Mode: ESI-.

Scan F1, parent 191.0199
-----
59.0137: 999 "C2H3O2- loss of C4H4O5"
67.0230: 46
85.0299: 310 "C4H5O2- loss of C2H2O5"
87.0091: 421 "C3H3O3- loss of C3H4O4"
111.0088: 882 "C5H3O3- loss of CH4O4"
191.0194: 56 "C6H7O7- precursor"
-----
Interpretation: Composition C6H7O7-; not identified further. Retention 1034 s. CE 40.

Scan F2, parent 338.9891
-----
59.0138: 57 "C2H3O2-"
62.9527: 64
78.9592: 494 "O3P-"
79.0800: 59
92.9278: 114
96.9694: 999 "H2O4P-"
136.9381: 60
137.0169: 78
158.9257: 129
241.0117: 106 "C6H10O8P- loss of H3PO4"
-----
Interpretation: C6H13O12P2-; most likely C6H14O12P2 as [M-H]-. No structure assigned. Likely class: Organooxygen compounds. Retention 1008 s. CE 40.
Possible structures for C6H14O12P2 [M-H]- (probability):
  Fosfructose, O=P(O)(O)OCC1OC(O)(COP(=O)(O)O)C(O)C1O (0.30)
  1,6-di-O-phosphono-fructose, O=C(COP(=O)(O)O)C(O)C(O)C(O)COP(=O)(O)O (0.14)
  Fructose 2,6-bisphosphate, O=P(O)(O)OCC1OC(CO)(OP(=O)(O)O)C(O)C1O (0.13)
  something else (0.43)

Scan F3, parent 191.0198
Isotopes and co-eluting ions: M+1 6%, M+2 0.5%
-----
57.0344: 45 "C3H5O- loss of C3H2O6"
59.0137: 34
85.0298: 350 "C4H5O2- loss of C2H2O5"
87.0089: 470 "C3H3O3- loss of C3H4O4"
111.0087: 999 "C5H3O3- loss of CH4O4"
129.0192: 67 "C5H5O4- loss of CH2O3"
130.9984: 23 "C4H3O5- loss of C2H4O2"
191.0197: 52 "C6H7O7- precursor"
-----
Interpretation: [M-H]- of Citric acid (C6H8O7); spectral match. O=C(O)CC(O)(CC(=O)O)C(=O)O. Class: Organic acids and derivatives > Carboxylic acids and derivatives. Retention 805 s. CE 40.

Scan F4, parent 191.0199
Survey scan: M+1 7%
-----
57.0343: 42 "C3H5O- loss of C3H2O6"
59.0137: 72 "C2H3O2- acetate or sugar cross-ring ion"
85.0299: 301 "C4H5O2- loss of C2H2O5"
87.0090: 454 "C3H3O3- loss of C3H4O4"
111.0088: 999 "C5H3O3- loss of CH4O4"
129.0196: 63 "C5H5O4- loss of CH2O3"
191.0198: 44 "C6H7O7- precursor"
-----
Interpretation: Level 2: Citric acid | C6H8O7 | [M-H]- | O=C(O)CC(O)(CC(=O)O)C(=O)O. Compound class: Organic acids and derivatives > Carboxylic acids and derivatives. Retention 745 s. CE 40.

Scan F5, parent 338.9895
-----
59.0136: 112 "C2H3O2-"
78.9592: 530 "O3P-"
96.9694: 999 "H2O4P-"
119.0167: 110
141.9255: 100
241.0121: 184 "C6H10O8P- loss of H3PO4"
279.2259: 108
333.0341: 110
-----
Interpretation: C6H13O12P2-; most likely C6H14O12P2 as [M-H]-. No structure assigned. Retention 964 s. CE 40.
Possible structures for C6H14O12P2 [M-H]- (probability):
  Fosfructose, O=P(O)(O)OCC1OC(O)(COP(=O)(O)O)C(O)C1O (0.30)
  1,6-di-O-phosphono-fructose, O=C(COP(=O)(O)O)C(O)C(O)C(O)COP(=O)(O)O (0.14)
  Fructose 2,6-bisphosphate, O=P(O)(O)OCC1OC(CO)(OP(=O)(O)O)C(O)C1O (0.13)
  something else (0.43)

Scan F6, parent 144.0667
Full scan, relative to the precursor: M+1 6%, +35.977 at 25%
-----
59.0136: 999 "C2H3O2- loss of C4H7NO"
60.0170: 264
88.9729: 255
102.0559: 817 "C4H8NO2- loss of C2H2O"
128.0353: 326 "C5H6NO3- loss of CH4"
-----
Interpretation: C6H10NO3-; most likely C6H11NO3 as [M-H]-. No structure assigned. Retention 1120 s. CE 40.
Possible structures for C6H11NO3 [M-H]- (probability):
  2-acetamidobutanoic acid, CCC(NC(C)=O)C(=O)O (0.19)
  4-acetamidobutanoate, CC(=O)NCCCC(=O)O (0.08)
  something else (0.73)

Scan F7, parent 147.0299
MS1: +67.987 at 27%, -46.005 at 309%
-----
57.0345: 400 "C3H5O- loss of C2H2O4"
59.0138: 578 "C2H3O2- loss of C3H4O3"
61.9883: 790
84.0084: 326
85.0299: 949 "C4H5O2- loss of CH2O3"
87.0090: 999 "C3H3O3- loss of C2H4O2"
101.0241: 590 "C4H5O3- loss of CH2O2"
112.0054: 337
129.0194: 795 "C5H5O4- loss of H2O"
147.0304: 961 "C5H7O5- precursor"
-----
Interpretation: Level 3: C5H8O5 | [M-H]- | Citramalic acid or isomer | CC(O)(CC(=O)O)C(=O)O Could also be 3-Hydroxyglutaric acid (O=C(O)CC(O)CC(=O)O). (Lipids and lipid-like molecules / Fatty Acyls). Retention 869 s. CE 40.

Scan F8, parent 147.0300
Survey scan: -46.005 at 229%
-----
57.0343: 384 "C3H5O- loss of C2H2O4"
59.0135: 301 "C2H3O2- loss of C3H4O3"
63.9883: 192
64.0934: 187
85.0297: 999 "C4H5O2- loss of CH2O3"
87.0091: 722 "C3H3O3- loss of C2H4O2"
101.0244: 345 "C4H5O3- loss of CH2O2"
103.0394: 217 "C4H7O3- loss of CO2"
129.0194: 671 "C5H5O4- loss of H2O"
147.0299: 794 "C5H7O5- precursor"
-----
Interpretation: Neutral formula C5H8O5 ([M-H]-); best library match Citramalic acid, SMILES CC(O)(CC(=O)O)C(=O)O. Alternative with the same formula: 3-Hydroxyglutaric acid (O=C(O)CC(O)CC(=O)O). Retention 807 s. CE 40.

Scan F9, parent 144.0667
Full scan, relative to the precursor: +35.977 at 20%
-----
56.0783: 291
59.0136: 999 "C2H3O2- loss of C4H7NO"
101.9472: 321
102.0558: 676 "C4H8NO2- loss of C2H2O"
-----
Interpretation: C6H10NO3-; most likely C6H11NO3 as [M-H]-. No structure assigned. Retention 976 s. CE 40.

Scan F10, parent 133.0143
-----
59.0137: 314 "C2H3O2- loss of C2H2O3"
71.0139: 354 "C3H3O2- loss of CH2O3"
72.9930: 121 "C2HO3- loss of C2H4O2"
73.0296: 122
78.9290: 75
89.0250: 106 "C3H5O3- loss of CO2"
96.9693: 290
106.0233: 91
115.0036: 999 "C4H3O4- loss of H2O"
133.0144: 389 "C4H5O5- precursor"
-----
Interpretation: C4H6O5, [M-H]-: Malic acid or an isomer (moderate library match). OC(=O)CC(O)C(=O)O. Compound class: Organic acids and derivatives > Hydroxy acids and derivatives. Retention 986 s. CE 40.

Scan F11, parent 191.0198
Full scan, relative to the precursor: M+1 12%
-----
59.0137: 814 "C2H3O2- loss of C4H4O5"
85.0298: 277 "C4H5O2- loss of C2H2O5"
87.0089: 390 "C3H3O3- loss of C3H4O4"
111.0087: 999 "C5H3O3- loss of CH4O4"
124.8631: 44
129.0193: 58 "C5H5O4- loss of CH2O3"
130.1080: 45
147.0298: 45 "C5H7O5- loss of CO2"
186.2261: 46
191.0196: 91 "C6H7O7- precursor"
-----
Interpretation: C6H7O7-; most likely C6H8O7 as [M-H]-. No structure assigned. Retention 974 s. CE 40.
Possible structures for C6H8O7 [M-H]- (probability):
  Citric acid, O=C(O)CC(O)(CC(=O)O)C(=O)O (0.29)
  Isocitric acid, O=C(O)CC(C(=O)O)C(O)C(=O)O (0.08)
  2,3,4,5-tetrahydroxy-6-oxohex-2-enoic acid, O=CC(O)C(O)C(O)=C(O)C(=O)O (0.07)
  something else (0.56)

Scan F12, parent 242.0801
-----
59.0137: 999 "C2H3O2- loss of C5H14NO4P"
78.9592: 732 "O3P- loss of C7H17NO3"
168.0434: 186 "C4H11NO4P- loss of C3H6O2"
171.9437: 200
225.1491: 313
-----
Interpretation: Composition C7H17NO6P-; not identified further. Retention 926 s. CE 40.

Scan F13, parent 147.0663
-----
59.0136: 841 "C2H3O2- loss of C4H8O2"
61.9883: 874
85.0299: 765 "C4H5O2- loss of C2H6O2"
87.0090: 999 "C3H3O3- loss of C3H8O"
99.0045: 431
101.0242: 758 "C4H5O3- loss of C2H6O"
132.0329: 403
147.0663: 506 "C6H11O4- precursor"
-----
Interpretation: Composition C6H11O4-; not identified further. Retention 851 s. CE 40.

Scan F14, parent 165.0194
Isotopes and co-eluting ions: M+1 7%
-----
121.0295: 999 "C7H5O2- loss of CO2"
165.0197: 59 "C8H5O4- precursor"
-----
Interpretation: C8H5O4-; most likely C8H6O4 as [M-H]-. No structure assigned. Retention 1104 s. CE 40.
Possible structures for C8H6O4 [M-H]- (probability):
  Terephthalic acid, O=C(O)c1ccc(C(=O)O)cc1 (0.30)
  something else (0.70)

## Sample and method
Source: Homo sapiens
Mass spectrometer: Thermo Q Exactive Plus Orbitrap
Material: tumor-infiltrating myeloid cells
Clinical group: glioblastoma
This injection: treatment: Tumor; chromatography: HILIC; Water''s Xbridge amide (100 x 3mm, 3.5 um)
Study: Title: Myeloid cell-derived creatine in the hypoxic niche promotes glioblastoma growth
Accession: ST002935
